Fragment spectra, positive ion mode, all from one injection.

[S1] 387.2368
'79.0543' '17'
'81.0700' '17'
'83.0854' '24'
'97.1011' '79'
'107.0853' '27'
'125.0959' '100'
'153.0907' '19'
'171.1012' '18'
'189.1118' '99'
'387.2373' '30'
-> Composition C20H35O7+; not identified further. RT 4.4 min.
Annotated peaks: 79.0543: C6H7+; 81.0700: C6H9+; 83.0854: C6H11+; 97.1011: C7H13+; 107.0853: C8H11+; 153.0907: C9H13O2+; 171.1012: C9H15O3+; 189.1118: C9H17O4+ (loss of C11H18O3); 387.2373: precursor

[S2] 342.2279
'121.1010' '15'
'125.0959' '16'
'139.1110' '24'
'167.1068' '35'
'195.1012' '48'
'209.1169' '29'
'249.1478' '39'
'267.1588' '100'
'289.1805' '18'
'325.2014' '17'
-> C18H32NO5+; most likely C18H28O5 as [M+NH4]+. No structure assigned. RT 4.4 min.
Annotated peaks: 121.1010: C9H13+; 139.1110: C9H15O+; 167.1068: C10H15O2+ (loss of C8H17NO3); 195.1012: C11H15O3+ (loss of C7H17NO2); 209.1169: C12H17O3+ (loss of C6H15NO2); 249.1478: C15H21O3+ (loss of C3H11NO2); 267.1588: C15H23O4+ (loss of C3H9NO); 289.1805: C18H25O3+ (loss of 2 H2O + NH3); 325.2014: C18H29O5+ (loss of NH3)

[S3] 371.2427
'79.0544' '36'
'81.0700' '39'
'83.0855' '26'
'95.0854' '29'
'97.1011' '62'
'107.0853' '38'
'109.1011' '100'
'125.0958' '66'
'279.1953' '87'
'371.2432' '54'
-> Composition C20H35O6+; not identified further. Another ion of the same compound would help confirm this. RT 4.4 min.
Annotated peaks: 79.0544: C6H7+; 81.0700: C6H9+; 83.0855: C6H11+; 95.0854: C7H11+; 97.1011: C7H13+; 107.0853: C8H11+; 109.1011: C8H13+; 279.1953: C17H27O3+ (loss of C3H8O3); 371.2432: precursor

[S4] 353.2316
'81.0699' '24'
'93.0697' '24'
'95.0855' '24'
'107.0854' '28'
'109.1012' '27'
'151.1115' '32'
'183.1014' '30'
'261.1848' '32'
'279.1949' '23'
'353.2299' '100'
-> C20H33O5+; most likely C20H32O5 as [M+H]+. No structure assigned. RT 4.4 min.
Annotated peaks: 81.0699: C6H9+; 93.0697: C7H9+; 95.0855: C7H11+; 107.0854: C8H11+; 109.1012: C8H13+; 151.1115: C10H15O+; 183.1014: C10H15O3+ (loss of C10H18O2); 261.1848: C17H25O2+ (loss of C3H8O3); 279.1949: C17H27O3+ (loss of C3H6O2); 353.2299: precursor

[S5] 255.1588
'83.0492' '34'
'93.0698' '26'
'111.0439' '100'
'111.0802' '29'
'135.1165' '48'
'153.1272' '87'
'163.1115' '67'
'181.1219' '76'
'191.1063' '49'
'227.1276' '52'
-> C14H23O4+; most likely C14H22O4 as [M+H]+. No structure assigned. RT 4.5 min.
Annotated peaks: 83.0492: C5H7O+ (loss of C9H16O3); 93.0698: C7H9+ (loss of C7H14O4); 111.0439: C6H7O2+ (loss of C8H16O2); 111.0802: C7H11O+ (loss of C7H12O3); 135.1165: C10H15+ (loss of C4H8O4); 153.1272: C10H17O+ (loss of C4H6O3); 163.1115: C11H15O+ (loss of C3H8O3); 181.1219: C11H17O2+ (loss of C3H6O2); 191.1063: C12H15O2+ (loss of C2H8O2); 227.1276: C12H19O4+ (loss of C2H4)
Chance of each structure for C14H22O4 [M+H]+: 10% ethyl 7-(3-hydroxy-5-oxocyclopenten-1-yl)heptanoate, CCOC(=O)CCCCCCC1=CC(O)CC1=O; 10% ethyl 7-(2,5-dioxocyclopentyl)heptanoate, CCOC(=O)CCCCCCC1C(=O)CCC1=O; 80% other

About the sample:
Study organism: Homo sapiens
Mass spectrometer: Q Exactive
Sample: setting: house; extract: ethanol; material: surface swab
Study: Homechem LCMS data
Tags: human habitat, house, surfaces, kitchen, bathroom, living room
